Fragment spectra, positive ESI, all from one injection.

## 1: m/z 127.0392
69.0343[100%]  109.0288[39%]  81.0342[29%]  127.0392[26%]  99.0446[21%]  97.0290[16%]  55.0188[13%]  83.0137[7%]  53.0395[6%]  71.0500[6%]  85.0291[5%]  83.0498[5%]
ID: Composition C6H7O3+; not identified further. (p = 1.00). tR 0.2 min.
Annotated peaks: 127.0392 C6H7O3+ (precursor); 109.0288 C6H5O2+ (loss of H2O); 99.0446 C5H7O2+ (loss of CO); 97.0290 C5H5O2+ (loss of CH2O); 85.0291 C4H5O2+ (loss of C2H2O); 83.0498 C5H7O+ (loss of CO2); 83.0137 C4H3O2+ (loss of C2H4O); 81.0342 C5H5O+ (loss of CH2O2); 71.0500 C4H7O+ (loss of C2O2); 69.0343 C4H5O+ (loss of C2H2O2); 55.0188 C3H3O+ (loss of C3H4O2); 53.0395 C4H5+ (loss of C2H2O3)

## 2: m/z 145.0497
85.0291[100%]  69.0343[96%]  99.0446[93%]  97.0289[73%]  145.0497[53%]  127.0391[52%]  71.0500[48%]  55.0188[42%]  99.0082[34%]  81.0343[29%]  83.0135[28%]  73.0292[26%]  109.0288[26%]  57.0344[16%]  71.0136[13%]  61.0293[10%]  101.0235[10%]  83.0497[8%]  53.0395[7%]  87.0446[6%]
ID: Composition C6H9O4+; not identified further. (p = 1.00). tR 0.0 min.
Annotated peaks: 145.0497 C6H9O4+ (precursor); 127.0391 C6H7O3+ (loss of H2O); 109.0288 C6H5O2+ (loss of 2 H2O); 101.0235 C4H5O3+ (loss of C2H4O); 99.0446 C5H7O2+ (loss of CH2O2); 99.0082 C4H3O3+ (loss of C2H6O); 97.0289 C5H5O2+ (loss of CH4O2); 87.0446 C4H7O2+ (loss of C2H2O2); 85.0291 C4H5O2+ (loss of C2H4O2); 83.0497 C5H7O+ (loss of CH2O3); 83.0135 C4H3O2+ (loss of C2H6O2); 81.0343 C5H5O+ (loss of CH2O2 + H2O); 73.0292 C3H5O2+ (loss of C3H4O2); 71.0500 C4H7O+ (loss of C2H2O3); 71.0136 C3H3O2+ (loss of C3H6O2); 69.0343 C4H5O+ (loss of C2H4O3); 61.0293 C2H5O2+ (loss of C4H4O2); 57.0344 C3H5O+ (loss of C3H4O3); 55.0188 C3H3O+ (loss of C3H6O3); 53.0395 C4H5+ (loss of C2H4O4)

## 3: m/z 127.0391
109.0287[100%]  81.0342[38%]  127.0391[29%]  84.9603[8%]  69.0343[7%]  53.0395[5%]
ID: Composition C6H7O3+; not identified further. (p = 1.00). tR 0.8 min.
Annotated peaks: 127.0391 C6H7O3+ (precursor); 109.0287 C6H5O2+ (loss of H2O); 81.0342 C5H5O+ (loss of CH2O2); 69.0343 C4H5O+ (loss of C2H2O2); 53.0395 C4H5+ (loss of C2H2O3)

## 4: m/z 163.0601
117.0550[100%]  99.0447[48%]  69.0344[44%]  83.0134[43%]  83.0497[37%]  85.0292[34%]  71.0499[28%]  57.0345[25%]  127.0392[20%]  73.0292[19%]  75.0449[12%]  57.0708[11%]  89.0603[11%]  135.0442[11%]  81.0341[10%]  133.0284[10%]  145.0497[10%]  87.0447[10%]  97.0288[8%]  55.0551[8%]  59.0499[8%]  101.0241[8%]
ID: Composition C6H11O5+; not identified further. (p = 1.00). tR 0.0 min.
Annotated peaks: 145.0497 C6H9O4+ (loss of H2O); 127.0392 C6H7O3+ (loss of 2 H2O); 117.0550 C5H9O3+ (loss of CH2O2); 101.0241 C4H5O3+ (loss of C2H6O2); 99.0447 C5H7O2+ (loss of CH2O2 + H2O); 97.0288 C5H5O2+ (loss of CH6O3); 89.0603 C4H9O2+ (loss of C2H2O3); 87.0447 C4H7O2+ (loss of C2H4O3); 85.0292 C4H5O2+ (loss of C2H6O3); 83.0497 C5H7O+ (loss of CH4O4); 83.0134 C4H3O2+ (loss of C2H8O3); 81.0341 C5H5O+ (loss of CH6O4); 75.0449 C3H7O2+ (loss of C3H4O3); 73.0292 C3H5O2+ (loss of C3H6O3); 71.0499 C4H7O+ (loss of C2H4O4); 69.0344 C4H5O+ (loss of C2H6O4); 59.0499 C3H7O+ (loss of C3H4O4); 57.0708 C4H9+ (loss of C2H2O5); 57.0345 C3H5O+ (loss of C3H6O4); 55.0551 C4H7+ (loss of C2H4O5)

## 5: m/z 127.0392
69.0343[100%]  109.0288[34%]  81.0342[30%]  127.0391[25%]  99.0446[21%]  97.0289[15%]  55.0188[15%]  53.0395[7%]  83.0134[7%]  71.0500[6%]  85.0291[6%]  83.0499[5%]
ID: Composition C6H7O3+; not identified further. (p = 1.00). tR 0.0 min.
Annotated peaks: 127.0391 C6H7O3+ (precursor); 109.0288 C6H5O2+ (loss of H2O); 99.0446 C5H7O2+ (loss of CO); 97.0289 C5H5O2+ (loss of CH2O); 85.0291 C4H5O2+ (loss of C2H2O); 83.0499 C5H7O+ (loss of CO2); 83.0134 C4H3O2+ (loss of C2H4O); 81.0342 C5H5O+ (loss of CH2O2); 71.0500 C4H7O+ (loss of C2O2); 69.0343 C4H5O+ (loss of C2H2O2); 55.0188 C3H3O+ (loss of C3H4O2); 53.0395 C4H5+ (loss of C2H2O3)

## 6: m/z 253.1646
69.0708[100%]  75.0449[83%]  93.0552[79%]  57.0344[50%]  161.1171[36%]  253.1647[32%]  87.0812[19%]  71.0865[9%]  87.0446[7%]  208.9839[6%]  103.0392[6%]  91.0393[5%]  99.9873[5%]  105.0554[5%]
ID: Ion C11H25O6+, likely [M+H]+ of C11H24O6; structure open. (p = 0.99). tR 0.8 min.
Candidates for C11H24O6 [M+H]+, with the chance of each: 0.18 CC(C)(COCC(O)CO)COCC(O)CO; 0.13 3-[5-(2,3-dihydroxypropoxy)pentoxy]propane-1,2-diol, OCC(O)COCCCCCOCC(O)CO; 0.07 3-[2-(2,3-dihydroxypropoxymethyl)butoxy]propane-1,2-diol, CCC(COCC(O)CO)COCC(O)CO; 0.62 not listed
Annotated peaks: 253.1647 C11H25O6+ (precursor); 161.1171 C8H17O3+ (loss of C3H8O3); 105.0554 C4H9O3+ (loss of C7H16O3); 103.0392 C4H7O3+ (loss of C7H18O3); 93.0552 C3H9O3+ (loss of C8H16O3); 91.0393 C3H7O3+ (loss of C8H18O3); 87.0812 C5H11O+ (loss of C6H14O5); 87.0446 C4H7O2+ (loss of C7H18O4); 75.0449 C3H7O2+ (loss of C8H18O4); 71.0865 C5H11+ (loss of C6H14O6); 69.0708 C5H9+ (loss of C6H16O6); 57.0344 C3H5O+ (loss of C8H20O5)

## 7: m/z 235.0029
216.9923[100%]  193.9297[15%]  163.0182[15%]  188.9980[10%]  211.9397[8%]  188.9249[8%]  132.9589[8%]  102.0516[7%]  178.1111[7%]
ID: Unknown. tR 0.3 min.

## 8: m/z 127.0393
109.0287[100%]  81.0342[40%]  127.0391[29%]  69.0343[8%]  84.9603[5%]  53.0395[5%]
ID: Composition C6H7O3+; not identified further. (p = 1.00). tR 0.5 min.
Annotated peaks: 127.0391 C6H7O3+ (precursor); 109.0287 C6H5O2+ (loss of H2O); 81.0342 C5H5O+ (loss of CH2O2); 69.0343 C4H5O+ (loss of C2H2O2); 53.0395 C4H5+ (loss of C2H2O3)

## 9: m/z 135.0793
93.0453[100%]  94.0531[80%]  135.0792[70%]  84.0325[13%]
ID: No confident match or formula. tR 0.2 min.

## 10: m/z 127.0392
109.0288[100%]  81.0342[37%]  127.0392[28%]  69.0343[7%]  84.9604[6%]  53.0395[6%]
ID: Composition C6H7O3+; not identified further. (p = 1.00). tR 0.7 min.
Annotated peaks: 127.0392 C6H7O3+ (precursor); 109.0288 C6H5O2+ (loss of H2O); 81.0342 C5H5O+ (loss of CH2O2); 69.0343 C4H5O+ (loss of C2H2O2); 53.0395 C4H5+ (loss of C2H2O3)

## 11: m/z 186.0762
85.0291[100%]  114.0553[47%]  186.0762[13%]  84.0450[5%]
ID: Composition C8H12NO4+; not identified further. (p = 0.99). tR 0.1 min.
Annotated peaks: 186.0762 C8H12NO4+ (precursor); 114.0553 C5H8NO2+ (loss of C3H4O2); 85.0291 C4H5O2+ (loss of C4H7NO2); 84.0450 C4H6NO+ (loss of C4H6O3)

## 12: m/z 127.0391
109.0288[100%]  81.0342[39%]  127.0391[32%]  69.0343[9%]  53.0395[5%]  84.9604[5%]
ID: Composition C6H7O3+; not identified further. (p = 1.00). tR 0.4 min.
Annotated peaks: 127.0391 C6H7O3+ (precursor); 109.0288 C6H5O2+ (loss of H2O); 81.0342 C5H5O+ (loss of CH2O2); 69.0343 C4H5O+ (loss of C2H2O2); 53.0395 C4H5+ (loss of C2H2O3)

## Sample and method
Organism or sample type: Solanum tuberosum
Mass spectrometer: Orbitrap
Extract: methanol with 1% acetic acid
Material: tuber skin (periderm)
